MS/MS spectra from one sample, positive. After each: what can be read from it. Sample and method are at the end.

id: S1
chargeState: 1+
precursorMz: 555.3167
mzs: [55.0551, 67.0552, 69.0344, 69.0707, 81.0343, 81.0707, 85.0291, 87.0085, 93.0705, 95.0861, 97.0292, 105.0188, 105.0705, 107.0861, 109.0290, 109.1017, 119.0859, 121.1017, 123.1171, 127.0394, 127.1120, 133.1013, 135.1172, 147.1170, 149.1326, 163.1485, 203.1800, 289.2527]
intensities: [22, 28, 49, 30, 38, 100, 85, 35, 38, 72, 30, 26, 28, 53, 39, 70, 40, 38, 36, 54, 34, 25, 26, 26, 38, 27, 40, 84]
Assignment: Ion formula C29H47O10+; adduct and structure open. Likely class: Prenol lipids. CE 27.5.
Annotated peaks: m/z 55.0551 C4H7+ | m/z 67.0552 C5H7+ | m/z 69.0344 C4H5O+ | m/z 69.0707 C5H9+ | m/z 81.0343 C5H5O+ | m/z 81.0707 C6H9+ | m/z 85.0291 C4H5O2+ | m/z 87.0085 C3H3O3+ | m/z 93.0705 C7H9+ | m/z 95.0861 C7H11+ | m/z 97.0292 C5H5O2+ | m/z 105.0188 C3H5O4+ | m/z 105.0705 C8H9+ | m/z 107.0861 C8H11+ | m/z 109.0290 C6H5O2+ | m/z 109.1017 C8H13+ | m/z 119.0859 C9H11+ | m/z 121.1017 C9H13+ | m/z 123.1171 C9H15+ | m/z 127.0394 C6H7O3+ | m/z 127.1120 C8H15O+ | m/z 133.1013 C10H13+ | m/z 135.1172 C10H15+ | m/z 147.1170 C11H15+ | m/z 149.1326 C11H17+ | m/z 163.1485 C12H19+ | m/z 203.1800 C15H23+ | m/z 289.2527 C20H33O+

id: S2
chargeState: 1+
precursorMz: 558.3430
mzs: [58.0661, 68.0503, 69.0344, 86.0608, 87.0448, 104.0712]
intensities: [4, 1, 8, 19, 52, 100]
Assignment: Ion formula C32H48NO7+; adduct and structure open. CE 27.5.
Annotated peaks: m/z 69.0344 C4H5O+ | m/z 86.0608 C4H8NO+ | m/z 87.0448 C4H7O2+ | m/z 104.0712 C4H10NO2+

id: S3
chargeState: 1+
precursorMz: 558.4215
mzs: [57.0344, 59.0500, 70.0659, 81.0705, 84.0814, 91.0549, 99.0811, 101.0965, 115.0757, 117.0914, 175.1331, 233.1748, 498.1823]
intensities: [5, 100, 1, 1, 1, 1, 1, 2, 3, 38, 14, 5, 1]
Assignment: C27H56O10, seen as [M+NH4]+; assigned to PPG (9), CC(O)COC(C)COC(C)COC(C)COC(C)COC(C)COC(C)COC(C)COC(C)CO. CE 27.5.
Possible structures for C27H56O10 [M+NH4]+ (probability): PPG (9), CC(O)COC(C)COC(C)COC(C)COC(C)COC(C)COC(C)COC(C)COC(C)CO (97%) | not listed (3%)
Annotated peaks: m/z 57.0344 C3H5O+ | m/z 59.0500 C3H7O+ | m/z 117.0914 C6H13O2+ | m/z 175.1331 C9H19O3+ | m/z 233.1748 C12H25O4+

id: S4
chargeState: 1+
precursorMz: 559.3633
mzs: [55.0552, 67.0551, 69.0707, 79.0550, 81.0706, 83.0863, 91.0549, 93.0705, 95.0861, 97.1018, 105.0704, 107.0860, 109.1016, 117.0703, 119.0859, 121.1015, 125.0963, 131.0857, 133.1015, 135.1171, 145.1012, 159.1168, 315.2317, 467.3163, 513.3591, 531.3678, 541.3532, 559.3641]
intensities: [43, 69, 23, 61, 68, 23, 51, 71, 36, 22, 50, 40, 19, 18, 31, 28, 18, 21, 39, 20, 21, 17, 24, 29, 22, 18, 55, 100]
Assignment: Ion formula C33H51O7+; adduct and structure open. CE 27.5.
Annotated peaks: m/z 55.0552 C4H7+ | m/z 67.0551 C5H7+ | m/z 69.0707 C5H9+ | m/z 79.0550 C6H7+ | m/z 81.0706 C6H9+ | m/z 83.0863 C6H11+ | m/z 91.0549 C7H7+ | m/z 93.0705 C7H9+ | m/z 95.0861 C7H11+ | m/z 97.1018 C7H13+ | m/z 105.0704 C8H9+ | m/z 107.0860 C8H11+ | m/z 109.1016 C8H13+ | m/z 117.0703 C9H9+ | m/z 119.0859 C9H11+ | m/z 121.1015 C9H13+ | m/z 125.0963 C8H13O+ | m/z 131.0857 C10H11+ | m/z 133.1015 C10H13+ | m/z 135.1171 C10H15+ | m/z 145.1012 C11H13+ | m/z 159.1168 C12H15+ | m/z 315.2317 C21H31O2+ | m/z 467.3163 C30H43O4+ (C3H8O3 lost) | m/z 513.3591 C32H49O5+ (CH2O2 lost) | m/z 531.3678 C32H51O6+ (CO lost) | m/z 541.3532 C33H49O6+ (H2O lost) | m/z 559.3641 precursor

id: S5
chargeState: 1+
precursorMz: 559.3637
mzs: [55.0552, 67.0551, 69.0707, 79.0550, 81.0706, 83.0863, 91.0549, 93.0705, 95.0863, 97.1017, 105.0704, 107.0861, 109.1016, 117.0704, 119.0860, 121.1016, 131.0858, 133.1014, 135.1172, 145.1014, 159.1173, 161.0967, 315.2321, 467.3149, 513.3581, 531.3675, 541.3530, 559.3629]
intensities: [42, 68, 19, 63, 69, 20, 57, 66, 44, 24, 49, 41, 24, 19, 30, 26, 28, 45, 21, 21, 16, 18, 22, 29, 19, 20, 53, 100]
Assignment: Ion formula C33H51O7+; adduct and structure open. CE 27.5.
Annotated peaks: m/z 55.0552 C4H7+ | m/z 67.0551 C5H7+ | m/z 69.0707 C5H9+ | m/z 79.0550 C6H7+ | m/z 81.0706 C6H9+ | m/z 83.0863 C6H11+ | m/z 91.0549 C7H7+ | m/z 93.0705 C7H9+ | m/z 95.0863 C7H11+ | m/z 97.1017 C7H13+ | m/z 105.0704 C8H9+ | m/z 107.0861 C8H11+ | m/z 109.1016 C8H13+ | m/z 117.0704 C9H9+ | m/z 119.0860 C9H11+ | m/z 121.1016 C9H13+ | m/z 131.0858 C10H11+ | m/z 133.1014 C10H13+ | m/z 135.1172 C10H15+ | m/z 145.1014 C11H13+ | m/z 159.1173 C12H15+ | m/z 161.0967 C11H13O+ | m/z 315.2321 C21H31O2+ | m/z 513.3581 C32H49O5+ (CH2O2 lost) | m/z 541.3530 C33H49O6+ (H2O lost) | m/z 559.3629 precursor

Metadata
Source given for the study: Lycium chinense
Acquired on: Q Exactive
Data set: Reference metabolome of Lycium chinense, several tissues, redundant spectra removed
